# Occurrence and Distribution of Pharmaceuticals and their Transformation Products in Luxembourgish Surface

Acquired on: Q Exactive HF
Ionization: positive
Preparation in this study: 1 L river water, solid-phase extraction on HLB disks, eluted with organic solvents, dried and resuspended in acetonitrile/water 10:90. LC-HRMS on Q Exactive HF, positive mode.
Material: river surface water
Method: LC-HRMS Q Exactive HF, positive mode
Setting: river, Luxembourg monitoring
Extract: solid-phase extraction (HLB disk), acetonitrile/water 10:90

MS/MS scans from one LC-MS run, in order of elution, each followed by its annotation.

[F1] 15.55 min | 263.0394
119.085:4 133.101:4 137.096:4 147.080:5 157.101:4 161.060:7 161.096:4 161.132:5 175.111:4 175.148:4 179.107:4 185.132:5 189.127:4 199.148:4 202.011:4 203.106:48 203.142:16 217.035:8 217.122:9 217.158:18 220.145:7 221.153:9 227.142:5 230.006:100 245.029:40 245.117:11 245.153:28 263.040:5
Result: No annotation.

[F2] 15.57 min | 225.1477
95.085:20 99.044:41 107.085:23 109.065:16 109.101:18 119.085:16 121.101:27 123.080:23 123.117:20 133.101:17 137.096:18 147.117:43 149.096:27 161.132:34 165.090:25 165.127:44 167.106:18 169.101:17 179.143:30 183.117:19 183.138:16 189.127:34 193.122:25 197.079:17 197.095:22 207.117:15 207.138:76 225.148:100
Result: Composition C13H21O3+; not identified further.
Peaks: 225.148 = C13H21O3+ (precursor); 207.138 = C13H19O2+ loss of H2O; 193.122 = C12H17O2+ loss of CH4O; 189.127 = C13H17O+ loss of 2 H2O; 183.138 = C11H19O2+ loss of C2H2O; 179.143 = C12H19O+ loss of CH2O2; 167.106 = C10H15O2+ loss of C3H6O; 165.127 = C11H17O+ loss of C2H4O2; 165.090 = C10H13O2+ loss of C3H8O; 161.132 = C12H17+ loss of CH2O2 + H2O; 149.096 = C10H13O+ loss of C3H8O2; 147.117 = C11H15+ loss of C2H6O3; 137.096 = C9H13O+ loss of C4H8O2; 133.101 = C10H13+ loss of C3H8O3; 123.117 = C9H15+ loss of C4H6O3; 123.080 = C8H11O+ loss of C5H10O2; 121.101 = C9H13+ loss of C4H8O3; 119.085 = C9H11+ loss of C4H10O3; 109.101 = C8H13+ loss of C5H8O3; 109.065 = C7H9O+ loss of C6H12O2; 107.085 = C8H11+ loss of C5H10O3; 99.044 = C5H7O2+ loss of C8H14O; 95.085 = C7H11+ loss of C6H10O3

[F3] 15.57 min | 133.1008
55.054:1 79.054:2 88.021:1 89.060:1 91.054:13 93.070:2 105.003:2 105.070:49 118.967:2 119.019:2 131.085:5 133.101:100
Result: Composition C10H13+; not identified further.
Peaks: 133.101 = C10H13+ (precursor); 105.070 = C8H9+ loss of C2H4; 91.054 = C7H7+ loss of C3H6

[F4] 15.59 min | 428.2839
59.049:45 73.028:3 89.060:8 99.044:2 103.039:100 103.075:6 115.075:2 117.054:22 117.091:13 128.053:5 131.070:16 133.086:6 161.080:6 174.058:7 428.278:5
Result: C19H42NO9+; most likely C19H38O9 as [M+NH4]+. No structure assigned.
Peaks: 161.080 = C7H13O4+; 133.086 = C6H13O3+; 131.070 = C6H11O3+; 117.091 = C6H13O2+; 117.054 = C5H9O3+; 103.075 = C5H11O2+; 103.039 = C4H7O3+; 89.060 = C4H9O2+; 59.049 = C3H7O+
Chance of each structure: COCCOCCOCCOCCOCCOCCOCC(=O)OC(C)(C)C as [M+NH4]+: 0.30; COCCOCCOCCOCCOCCOCCOCCOCCOCCN as [M+H]+: 0.04; CCCCOCCOCCOCCOCCOCCOCCOCC(=O)OC as [M+NH4]+: 0.03; none of these: 0.63

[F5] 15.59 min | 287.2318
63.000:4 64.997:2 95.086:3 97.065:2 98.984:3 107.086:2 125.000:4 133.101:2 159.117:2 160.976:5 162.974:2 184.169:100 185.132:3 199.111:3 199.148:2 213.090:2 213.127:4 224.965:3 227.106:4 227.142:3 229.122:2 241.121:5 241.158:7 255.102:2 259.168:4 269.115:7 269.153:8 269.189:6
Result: Unknown.

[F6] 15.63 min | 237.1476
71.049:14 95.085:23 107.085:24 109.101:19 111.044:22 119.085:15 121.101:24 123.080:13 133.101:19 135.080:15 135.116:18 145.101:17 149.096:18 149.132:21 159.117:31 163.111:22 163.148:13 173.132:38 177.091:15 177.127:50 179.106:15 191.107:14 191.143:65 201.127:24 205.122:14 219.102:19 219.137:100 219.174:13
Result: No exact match. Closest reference: Terrecyclic Acid, C=C1C(=O)CC2C3CCC(C(=O)O)C12CC3(C)C ([M+H]+ 249.1485), shifted by -12.0000 (-C). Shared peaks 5, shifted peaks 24. Ion C14H21O3+, neutral C14H20O3. The formula is firmer than the structure.
Peaks: 219.137 = C14H19O2+ loss of H2O; 201.127 = C14H17O+ loss of 2 H2O; 191.143 = C13H19O+ loss of CH2O2; 177.127 = C12H17O+ loss of C2H4O2; 177.091 = C11H13O2+ loss of C3H8O; 173.132 = C13H17+ loss of CH2O2 + H2O; 163.148 = C12H19+ loss of C2H2O3; 163.111 = C11H15O+ loss of C3H6O2; 159.117 = C12H15+ loss of C2H6O3; 149.132 = C11H17+ loss of C3H4O3; 149.096 = C10H13O+ loss of C4H8O2; 145.101 = C11H13+ loss of C3H8O3; 135.116 = C10H15+ loss of C4H6O3; 135.080 = C9H11O+ loss of C5H10O2; 133.101 = C10H13+ loss of C4H8O3; 123.080 = C8H11O+ loss of C6H10O2; 121.101 = C9H13+ loss of C5H8O3; 119.085 = C9H11+ loss of C5H10O3; 109.101 = C8H13+ loss of C6H8O3; 107.085 = C8H11+ loss of C6H10O3; 95.085 = C7H11+ loss of C7H10O3

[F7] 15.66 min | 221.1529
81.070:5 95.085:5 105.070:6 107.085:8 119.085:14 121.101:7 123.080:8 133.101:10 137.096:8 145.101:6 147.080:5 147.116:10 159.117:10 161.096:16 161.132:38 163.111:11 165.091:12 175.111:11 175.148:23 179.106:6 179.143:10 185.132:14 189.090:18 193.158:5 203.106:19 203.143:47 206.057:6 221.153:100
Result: Composition C14H21O2+; not identified further.
Peaks: 221.153 = C14H21O2+ (precursor); 203.143 = C14H19O+ loss of H2O; 193.158 = C13H21O+ loss of CO; 185.132 = C14H17+ loss of 2 H2O; 179.143 = C12H19O+ loss of C2H2O; 179.106 = C11H15O2+ loss of C3H6; 175.148 = C13H19+ loss of CH2O2; 175.111 = C12H15O+ loss of C2H6O; 165.091 = C10H13O2+ loss of C4H8; 163.111 = C11H15O+ loss of C3H6O; 161.132 = C12H17+ loss of C2H4O2; 161.096 = C11H13O+ loss of C3H8O; 159.117 = C12H15+ loss of C2H6O2; 147.116 = C11H15+ loss of C3H6O2; 147.080 = C10H11O+ loss of C4H10O; 145.101 = C11H13+ loss of C3H8O2; 137.096 = C9H13O+ loss of C5H8O; 133.101 = C10H13+ loss of C4H8O2; 123.080 = C8H11O+ loss of C6H10O; 121.101 = C9H13+ loss of C5H8O2; 119.085 = C9H11+ loss of C5H10O2; 107.085 = C8H11+ loss of C6H10O2; 105.070 = C8H9+ loss of C6H12O2; 95.085 = C7H11+ loss of C7H10O2; 81.070 = C6H9+ loss of C8H12O2

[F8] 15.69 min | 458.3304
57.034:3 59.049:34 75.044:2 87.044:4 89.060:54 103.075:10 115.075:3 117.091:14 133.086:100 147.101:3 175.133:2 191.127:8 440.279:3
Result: C21H48NO9+; most likely C21H44O9 as [M+NH4]+. No structure assigned. Likely class: Organooxygen compounds.
Peaks: 191.127 = C9H19O4+; 133.086 = C6H13O3+; 117.091 = C6H13O2+; 103.075 = C5H11O2+; 89.060 = C4H9O2+; 59.049 = C3H7O+
Chance of each structure for C21H44O9 [M+NH4]+: CC(CO)OCC(C)OCC(C)OCC(C)OCC(C)OCCOCCOCCO (in silico): 0.09; CC(O)COC(C)COC(C)COC(C)COC(C)COCCOCCOCCO (in silico): 0.04; none of these: 0.87
